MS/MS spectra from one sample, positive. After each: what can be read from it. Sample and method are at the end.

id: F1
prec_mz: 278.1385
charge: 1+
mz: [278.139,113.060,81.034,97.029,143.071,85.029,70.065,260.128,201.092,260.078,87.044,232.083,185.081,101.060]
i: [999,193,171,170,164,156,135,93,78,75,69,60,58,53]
annotation: ["precursor","C6H9O2+","C5H5O+","C5H5O2+","C7H11O3+","C4H5O2+","C4H8N+","C15H18NO3+","C13H13O2+",null,"C4H7O2+",null,"C9H13O4+","C5H9O2+"]
Call: C15H20NO4+; most likely C15H19NO4 as [M+H]+. No structure assigned. (p = 0.79). Eluted at 30 s.

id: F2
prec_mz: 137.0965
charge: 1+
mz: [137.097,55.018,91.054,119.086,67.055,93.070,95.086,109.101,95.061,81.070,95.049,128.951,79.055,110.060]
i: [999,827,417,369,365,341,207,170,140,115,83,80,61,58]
annotation: ["precursor","C3H3O+","C7H7+","C9H11+","C5H7+","C7H9+","C7H11+","C8H13+",null,"C6H9+","C6H7O+",null,"C6H7+",null]
Call: Composition C9H13O+; not identified further. Possibly formed in the source. (p = 0.99). Eluted at 62 s.

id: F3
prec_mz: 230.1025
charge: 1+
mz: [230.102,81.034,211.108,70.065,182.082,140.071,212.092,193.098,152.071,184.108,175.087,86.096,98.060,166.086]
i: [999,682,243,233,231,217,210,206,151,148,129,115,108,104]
annotation: ["precursor","C5H5O+",null,"C4H8N+","C9H12NO3+","C7H10NO2+","C10H14NO4+",null,"C8H10NO2+",null,null,"C5H12N+","C5H8NO+","C9H12NO2+"]
Call: Composition C10H16NO5+; not identified further. (p = 0.93). Eluted at 22 s.

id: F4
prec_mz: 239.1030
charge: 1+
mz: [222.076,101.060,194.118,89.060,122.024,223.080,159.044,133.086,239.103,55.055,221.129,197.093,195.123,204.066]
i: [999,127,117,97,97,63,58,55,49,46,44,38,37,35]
annotation: ["C11H12NO4+","C5H9O2+",null,"C4H9O2+","C6H4NO2+",null,"C10H7O2+",null,"precursor","C4H7+",null,null,null,null]
Call: Composition C11H15N2O4+; not identified further. (p = 0.97). Eluted at 140 s.

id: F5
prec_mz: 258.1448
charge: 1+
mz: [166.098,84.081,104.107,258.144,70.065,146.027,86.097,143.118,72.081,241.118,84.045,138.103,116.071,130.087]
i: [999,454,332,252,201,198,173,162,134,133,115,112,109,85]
annotation: ["C8H12N3O+","C5H10N+","C5H14NO+","precursor","C4H8N+",null,"C5H12N+","C7H15N2O+","C4H10N+","C11H17N2O4+","C4H6NO+","C7H12N3+","C5H10NO2+","C6H12NO2+"]
Call: C11H20N3O4+; most likely C11H19N3O4 as [M+H]+. No structure assigned. Class: Carboxylic acids and derivatives. (p = 0.83). Eluted at 21 s.

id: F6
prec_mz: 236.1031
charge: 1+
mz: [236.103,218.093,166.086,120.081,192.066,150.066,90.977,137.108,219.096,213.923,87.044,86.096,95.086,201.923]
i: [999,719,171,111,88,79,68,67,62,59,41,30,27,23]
annotation: ["precursor","C11H12N3O2+","C9H12NO2+","C8H10N+","C10H10NO3+","C7H8N3O+",null,"C8H13N2+",null,null,"C4H7O2+",null,null,null]
Call: C11H14N3O3+; most likely C11H13N3O3 as [M+H]+. No structure assigned. Class: Carboxylic acids and derivatives. (p = 0.95). Eluted at 57 s.
Structure candidates for C11H13N3O3 [M+H]+, most likely first: 4-[(2-oxo-1,3-dihydrobenzimidazol-5-yl)amino]butanoic acid, O=C(O)CCCNc1ccc2[nH]c(=O)[nH]c2c1: 49% | none of these: 51%

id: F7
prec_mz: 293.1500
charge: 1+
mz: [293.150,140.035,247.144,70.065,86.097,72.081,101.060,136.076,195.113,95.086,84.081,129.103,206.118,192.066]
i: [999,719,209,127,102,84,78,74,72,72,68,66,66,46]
annotation: ["precursor","C6H6NO3+","C14H19N2O2+","C4H8N+","C5H12N+","C4H10N+","C5H9O2+","C8H10NO+","C10H15N2O2+","C7H11+","C5H10N+","C6H13N2O+","C12H16NO2+","C10H10NO3+"]
Call: C15H21N2O4+; most likely C15H20N2O4 as [M+H]+. No structure assigned. (p = 0.70). Eluted at 130 s.

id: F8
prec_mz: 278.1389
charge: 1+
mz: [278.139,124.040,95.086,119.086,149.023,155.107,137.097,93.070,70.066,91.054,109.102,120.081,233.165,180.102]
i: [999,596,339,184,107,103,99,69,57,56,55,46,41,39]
annotation: ["precursor","C6H6NO2+","C7H11+","C9H11+","C8H5O3+","C9H15O2+","C9H13O+","C7H9+","C4H8N+","C7H7+","C8H13+","C8H10N+",null,"C10H14NO2+"]
Call: Composition C15H20NO4+; not identified further. (p = 0.95). Eluted at 131 s.

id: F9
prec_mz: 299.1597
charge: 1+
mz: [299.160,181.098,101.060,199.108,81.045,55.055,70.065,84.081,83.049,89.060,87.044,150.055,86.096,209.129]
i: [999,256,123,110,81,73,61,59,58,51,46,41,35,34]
annotation: ["precursor","C9H13N2O2+","C5H9O2+","C9H15N2O3+","C4H5N2+","C4H7+","C4H8N+","C5H10N+","C5H7O+","C4H9O2+","C4H7O2+","C8H8NO2+","C5H12N+","C11H17N2O2+"]
Call: Ion C14H23N2O5+; neutral C14H22N2O5, RDBE 5; structure open. Eluted at 29 s.

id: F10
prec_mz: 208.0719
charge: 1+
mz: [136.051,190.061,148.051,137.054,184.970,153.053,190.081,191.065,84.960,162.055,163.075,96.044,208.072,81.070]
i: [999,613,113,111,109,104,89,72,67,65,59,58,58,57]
annotation: ["C6H6N3O+","C9H8N3O2+","C7H6N3O+",null,null,"C6H7N3O2+•",null,null,null,null,null,"C5H6NO+","precursor","C6H9+"]
Call: C9H10N3O3+; most likely C9H9N3O3 as [M+H]+. No structure assigned. (p = 0.94). Eluted at 85 s.
Structure candidates for C9H9N3O3 [M+H]+, most likely first: triazolopropionic acid, O=C(O)CCn1nc2ccccn2c1=O: 45% | none of these: 55%

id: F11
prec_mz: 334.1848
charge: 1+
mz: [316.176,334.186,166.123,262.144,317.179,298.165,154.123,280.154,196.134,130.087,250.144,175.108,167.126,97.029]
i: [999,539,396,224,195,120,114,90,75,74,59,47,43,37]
annotation: ["C15H26NO6+","precursor","C10H16NO+","C15H20NO3+",null,"C15H24NO5+","C9H16NO+","C15H22NO4+","C11H18NO2+","C6H12NO2+","C14H20NO3+",null,null,null]
Call: C15H28NO7+; most likely C15H27NO7 as [M+H]+. No structure assigned. (p = 0.91). Eluted at 62 s.

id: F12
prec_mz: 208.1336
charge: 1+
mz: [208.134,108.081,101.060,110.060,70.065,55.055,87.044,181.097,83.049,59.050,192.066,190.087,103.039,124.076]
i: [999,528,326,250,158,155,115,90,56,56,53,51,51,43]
annotation: ["precursor","C7H10N+","C5H9O2+","C6H8NO+","C4H8N+","C4H7+","C4H7O2+",null,"C5H7O+","C3H7O+",null,null,null,"C7H10NO+"]
Call: Composition C12H18NO2+; not identified further. (p = 1.00). Eluted at 34 s.

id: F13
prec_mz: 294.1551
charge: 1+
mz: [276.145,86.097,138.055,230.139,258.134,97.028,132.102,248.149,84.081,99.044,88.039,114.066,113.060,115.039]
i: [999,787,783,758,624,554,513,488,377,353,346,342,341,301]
annotation: ["C12H22NO6+","C5H12N+","C7H8NO2+","C11H20NO4+","C12H20NO5+","C5H5O2+","C6H14NO2+","C11H22NO5+","C5H10N+","C5H7O2+","C3H6NO2+",null,"C6H9O2+","C5H7O3+"]
Call: C12H24NO7+; most likely C12H23NO7 as [M+H]+. No structure assigned. (p = 0.97). Eluted at 22 s.

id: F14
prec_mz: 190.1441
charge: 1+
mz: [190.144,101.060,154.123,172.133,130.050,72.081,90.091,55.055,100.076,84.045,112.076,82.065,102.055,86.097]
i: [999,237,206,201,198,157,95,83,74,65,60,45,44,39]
annotation: ["precursor","C5H9O2+","C9H16NO+","C9H18NO2+",null,"C4H10N+","C4H12NO+","C4H7+","C5H10NO+","C4H6NO+","C6H10NO+","C5H8N+","C4H8NO2+","C5H12N+"]
Call: C9H20NO3+; most likely C9H19NO3 as [M+H]+. No structure assigned. (p = 0.97). Eluted at 21 s.
Structure candidates for C9H19NO3 [M+H]+, most likely first: CC(O)C(C)NCCCCC(=O)O (in silico): 8% | 5-(4-hydroxybutylamino)pentanoic acid, O=C(O)CCCCNCCCCO: 7% | none of these: 85%

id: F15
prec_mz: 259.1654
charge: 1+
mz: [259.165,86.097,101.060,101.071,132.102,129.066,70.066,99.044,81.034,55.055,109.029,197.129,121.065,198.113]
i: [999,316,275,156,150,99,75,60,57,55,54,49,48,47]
annotation: ["precursor","C5H12N+","C5H9O2+","C4H9N2O+","C6H14NO2+","C5H9N2O2+","C4H8N+","C5H7O2+","C5H5O+","C4H7+","C6H5O2+","C10H17N2O2+","C8H9O+","C10H16NO3+"]
Call: Composition C12H23N2O4+; not identified further. Class: Carboxylic acids and derivatives. (p = 0.99). Eluted at 43 s.

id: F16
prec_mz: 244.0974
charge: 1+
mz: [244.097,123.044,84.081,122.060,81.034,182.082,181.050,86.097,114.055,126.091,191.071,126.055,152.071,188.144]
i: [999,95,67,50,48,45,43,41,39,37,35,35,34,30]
annotation: ["precursor","C7H7O2+",null,"C7H8NO+","C5H5O+",null,null,null,"C5H8NO2+",null,"C11H11O3+","C6H8NO2+","C8H10NO2+",null]
Call: Best ion formula, uncertain: C14H14NO3+. (p = 0.65). Eluted at 54 s.

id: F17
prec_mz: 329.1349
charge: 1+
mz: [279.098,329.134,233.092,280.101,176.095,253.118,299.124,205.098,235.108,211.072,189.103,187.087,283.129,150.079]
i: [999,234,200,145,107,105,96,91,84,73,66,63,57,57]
annotation: ["C13H15N2O5+","precursor","C12H13N2O3+",null,"C10H12N2O+•","C12H17N2O4+","C13H19N2O6+","C11H13N2O2+","C12H15N2O3+","C9H11N2O4+","C11H13N2O+","C11H11N2O+","C13H19N2O5+",null]
Call: C14H21N2O7+; most likely C14H20N2O7 as [M+H]+. No structure assigned. Class: Carboxylic acids and derivatives. (p = 0.96). Eluted at 133 s.
Structure candidates for C14H20N2O7 [M+H]+, most likely first: CC=C(NC1=C(OC)C(=NCC(=O)O)CC(O)(CO)C1)C(=O)O: 21% | COC1=C(NC(C(=O)O)C(C)O)C=C(CO)CC1=NCC(=O)O (in silico): 7% | none of these: 72%

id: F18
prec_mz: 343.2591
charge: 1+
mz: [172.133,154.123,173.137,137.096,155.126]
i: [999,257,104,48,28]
annotation: ["C9H18NO2+","C9H16NO+",null,"C9H13O+",null]
Call: Composition C18H35N2O4+; not identified further. Class: Carboxylic acids and derivatives. (p = 1.00). Eluted at 63 s.

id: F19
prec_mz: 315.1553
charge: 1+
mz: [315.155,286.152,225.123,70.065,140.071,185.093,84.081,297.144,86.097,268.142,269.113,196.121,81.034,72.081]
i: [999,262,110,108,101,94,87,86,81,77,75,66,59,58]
annotation: ["precursor","C13H22N2O5+•","C11H17N2O3+","C4H8N+","C7H10NO2+","C8H13N2O3+","C5H10N+","C14H21N2O5+","C5H12N+","C13H20N2O4+•",null,"C10H16N2O2+•","C5H5O+","C4H10N+"]
Call: Best ion formula, uncertain: C14H23N2O6+. (p = 0.81). Eluted at 43 s.

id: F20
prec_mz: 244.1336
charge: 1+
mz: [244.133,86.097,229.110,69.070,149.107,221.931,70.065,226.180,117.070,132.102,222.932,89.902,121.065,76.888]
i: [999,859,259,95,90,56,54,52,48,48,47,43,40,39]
annotation: ["precursor","C5H12N+","C14H15NO2+•","C5H9+",null,null,"C4H8N+",null,"C9H9+",null,null,null,"C8H9O+",null]
Call: Composition C15H18NO2+; not identified further. (p = 0.99). Eluted at 93 s.

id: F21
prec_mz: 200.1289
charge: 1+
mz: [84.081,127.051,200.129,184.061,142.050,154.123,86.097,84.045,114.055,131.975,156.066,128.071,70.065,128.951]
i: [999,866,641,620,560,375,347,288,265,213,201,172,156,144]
annotation: ["C5H10N+",null,"precursor",null,"C6H8NO3+","C9H16NO+","C5H12N+","C4H6NO+","C5H8NO2+",null,"C7H10NO3+","C6H10NO2+","C4H8N+",null]
Call: Composition C10H18NO3+; not identified further. (p = 0.99). Eluted at 23 s.

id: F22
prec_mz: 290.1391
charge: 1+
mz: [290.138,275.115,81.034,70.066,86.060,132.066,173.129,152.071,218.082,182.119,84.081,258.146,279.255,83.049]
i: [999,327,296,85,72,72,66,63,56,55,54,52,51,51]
annotation: ["precursor","C15H17NO4+•","C5H5O+","C4H8N+","C4H8NO+","C5H10NO3+",null,"C8H10NO2+","C12H12NO3+","C10H16NO2+","C5H10N+",null,null,"C5H7O+"]
Call: Best ion formula, uncertain: C16H20NO4+. (p = 0.75). Eluted at 56 s.
Structure candidates for C16H21NO5 [M+H-H2O]+, most likely first: 1-morpholin-4-yl-3-(3,4,5-trimethoxyphenyl)prop-2-en-1-one, COc1cc(C=CC(=O)N2CCOCC2)cc(OC)c1OC: 6% | CCOC(=O)C1C2C=CC3(CN(CC4CCCO4)C(=O)C13)O2: 4% | none of these: 90%

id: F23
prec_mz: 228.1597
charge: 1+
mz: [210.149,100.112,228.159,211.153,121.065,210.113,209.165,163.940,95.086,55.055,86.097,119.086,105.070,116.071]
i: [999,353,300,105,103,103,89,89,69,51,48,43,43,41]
annotation: ["C12H20NO2+","C6H14N+","precursor",null,"C8H9O+",null,null,null,"C7H11+","C4H7+","C5H12N+","C9H11+","C8H9+","C5H10NO2+"]
Call: C12H22NO3+; most likely C12H21NO3 as [M+H]+. No structure assigned. (p = 0.79). Eluted at 105 s.

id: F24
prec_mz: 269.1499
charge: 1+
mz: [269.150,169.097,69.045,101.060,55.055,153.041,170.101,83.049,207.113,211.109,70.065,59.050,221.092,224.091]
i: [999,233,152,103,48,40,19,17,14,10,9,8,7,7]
annotation: ["precursor","C8H13N2O2+","C3H5N2+","C5H9O2+","C4H7+",null,null,"C5H7O+","C11H15N2O2+","C10H15N2O3+",null,null,null,null]
Call: Best ion formula, uncertain: C13H21N2O4+. (p = 0.69). Eluted at 32 s.
Structure candidates for C13H21N2O4 [M]+, most likely first: O=C(O)CCCCn1cc[n+](CCCCC(=O)O)c1 (in silico): 17% | none of these: 83%

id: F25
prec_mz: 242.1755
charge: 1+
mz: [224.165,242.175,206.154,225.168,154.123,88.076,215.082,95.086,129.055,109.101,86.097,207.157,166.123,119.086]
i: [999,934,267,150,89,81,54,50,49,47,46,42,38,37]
annotation: ["C13H22NO2+","precursor","C13H20NO+",null,"C9H16NO+",null,null,"C7H11+",null,"C8H13+",null,null,"C10H16NO+",null]
Call: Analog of delta-Decalactone (CCCCCC1CCCC(=O)O1); mass difference +71.0371, +C3H5NO. Likely C13H23NO3, observed as [M+H]+. Treat the relationship as a lead only. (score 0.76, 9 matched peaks). Eluted at 129 s.

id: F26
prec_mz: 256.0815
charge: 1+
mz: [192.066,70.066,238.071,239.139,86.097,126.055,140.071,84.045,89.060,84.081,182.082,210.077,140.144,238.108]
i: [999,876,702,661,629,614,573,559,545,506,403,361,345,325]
annotation: ["C10H10NO3+","C4H8N+","C11H12NO5+",null,null,"C6H8NO2+","C7H10NO2+","C4H6NO+","C4H9O2+","C5H10N+","C9H12NO3+","C10H12NO4+",null,null]
Call: C11H14NO6+; most likely C11H13NO6 as [M+H]+. No structure assigned. Class: Carboxylic acids and derivatives. (p = 0.93). Eluted at 33 s.
Structure candidates for C11H13NO6 [M+H]+, most likely first: 2-(3,4-dimethyl-2,5-dioxopyrrol-1-yl)pentanedioic acid, CC1=C(C)C(=O)N(C(CCC(=O)O)C(=O)O)C1=O: 11% | none of these: 89%

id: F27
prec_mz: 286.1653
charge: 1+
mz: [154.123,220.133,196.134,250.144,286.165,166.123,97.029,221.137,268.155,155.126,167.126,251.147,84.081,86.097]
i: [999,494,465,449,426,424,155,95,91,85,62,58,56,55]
annotation: ["C9H16NO+","C13H18NO2+","C11H18NO2+","C14H20NO3+","precursor","C10H16NO+","C5H5O2+",null,"C14H22NO4+",null,null,null,"C5H10N+","C5H12N+"]
Call: C14H24NO5+; most likely C14H23NO5 as [M+H]+. No structure assigned. (p = 0.97). Eluted at 149 s.
Structure candidates, most likely first: O=C1CC2(CCCCC2)CN1C1OC(CO)C(O)C1O as [M+H]+ (in silico): 12% | CC(C)CC1CC(=O)N(CC2(O)OCC(O)C(O)C2O)C1 as [M+H-H2O]+: 3% | none of these: 85%

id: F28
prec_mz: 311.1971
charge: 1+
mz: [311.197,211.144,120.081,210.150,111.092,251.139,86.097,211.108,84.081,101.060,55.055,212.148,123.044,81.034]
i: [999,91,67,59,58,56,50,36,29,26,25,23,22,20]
annotation: ["precursor","C11H19N2O2+","C8H10N+","C12H20NO2+","C6H11N2+","C13H19N2O3+","C5H12N+","C10H15N2O3+","C5H10N+","C5H9O2+","C4H7+",null,"C7H7O2+","C5H5O+"]
Call: Best ion formula, uncertain: C16H27N2O4+. (p = 0.69). Eluted at 134 s.

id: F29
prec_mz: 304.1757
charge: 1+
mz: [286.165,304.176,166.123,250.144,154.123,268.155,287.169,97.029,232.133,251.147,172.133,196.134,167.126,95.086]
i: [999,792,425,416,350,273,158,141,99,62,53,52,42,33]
annotation: ["C14H24NO5+","precursor","C10H16NO+","C14H20NO3+","C9H16NO+","C14H22NO4+",null,"C5H5O2+","C14H18NO2+",null,"C9H18NO2+","C11H18NO2+",null,null]
Call: C14H26NO6+; most likely C14H25NO6 as [M+H]+. No structure assigned. (p = 1.00). Eluted at 80 s.
Structure candidates for C14H25NO6 [M+H]+, most likely first: O=C(O)CC1(CNCC2(O)OCC(O)C2O)CCCCC1 (in silico): 14% | CC(C)CC1CC(=O)N(CC2(O)OCC(O)C(O)C2O)C1: 3% | none of these: 83%

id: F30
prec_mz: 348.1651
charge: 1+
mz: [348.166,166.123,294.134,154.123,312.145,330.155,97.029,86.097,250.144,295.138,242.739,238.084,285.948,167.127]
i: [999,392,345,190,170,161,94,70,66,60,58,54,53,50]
annotation: ["precursor","C10H16NO+","C15H20NO5+","C9H16NO+","C15H22NO6+","C15H24NO7+","C5H5O2+","C5H12N+","C14H20NO3+",null,null,"C12H14O5+•",null,null]
Call: Composition C15H26NO8+; not identified further. (p = 0.99). Eluted at 76 s.

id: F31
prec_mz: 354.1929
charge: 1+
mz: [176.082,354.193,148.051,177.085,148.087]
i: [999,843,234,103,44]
annotation: ["C9H10N3O+","precursor","C7H6N3O+",null,"C8H10N3+"]
Call: C19H24N5O2+; most likely C19H23N5O2 as [M+H]+. No structure assigned. Class: Diazinanes. (p = 0.95). Eluted at 130 s.
Structure candidates for C19H23N5O2 [M+H]+, most likely first: O=c1n(CCCN2CCN(c3cccc(O)c3)CC2)nc2ccccn12 (in silico): 9% | O=c1n(CCCN2CCN(c3ccc(O)cc3)CC2)nc2ccccn12 (in silico): 4% | O=c1n(CCCN2CCN(c3ccccc3O)CC2)nc2ccccn12 (in silico): 3% | none of these: 84%

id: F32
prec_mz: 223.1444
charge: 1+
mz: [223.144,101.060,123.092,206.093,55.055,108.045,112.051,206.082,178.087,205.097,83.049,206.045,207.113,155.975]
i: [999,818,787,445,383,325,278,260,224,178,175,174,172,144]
annotation: ["precursor","C5H9O2+","C7H11N2+",null,"C4H7+","C6H6NO+",null,null,"C10H12NO2+",null,"C5H7O+",null,"C11H15N2O2+",null]
Call: Composition C12H19N2O2+; not identified further. (p = 0.96). Eluted at 26 s.

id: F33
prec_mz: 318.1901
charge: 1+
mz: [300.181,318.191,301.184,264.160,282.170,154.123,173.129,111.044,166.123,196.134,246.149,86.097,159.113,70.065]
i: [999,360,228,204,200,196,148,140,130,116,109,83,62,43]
annotation: ["C15H26NO5+","precursor",null,"C15H22NO3+","C15H24NO4+","C9H16NO+",null,"C6H7O2+","C10H16NO+","C11H18NO2+","C15H20NO2+","C5H12N+",null,"C4H8N+"]
Call: C15H28NO6+; most likely C15H27NO6 as [M+H]+. No structure assigned. (p = 0.94). Eluted at 129 s.

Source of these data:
Organism or sample type: Homo sapiens
Mass spectrometer: Q Exactive
Preparation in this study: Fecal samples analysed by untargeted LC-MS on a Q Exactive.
Clinical group: inflammatory bowel disease
Material: feces
Project: IBD Stool Samples Metabolomics
Tags: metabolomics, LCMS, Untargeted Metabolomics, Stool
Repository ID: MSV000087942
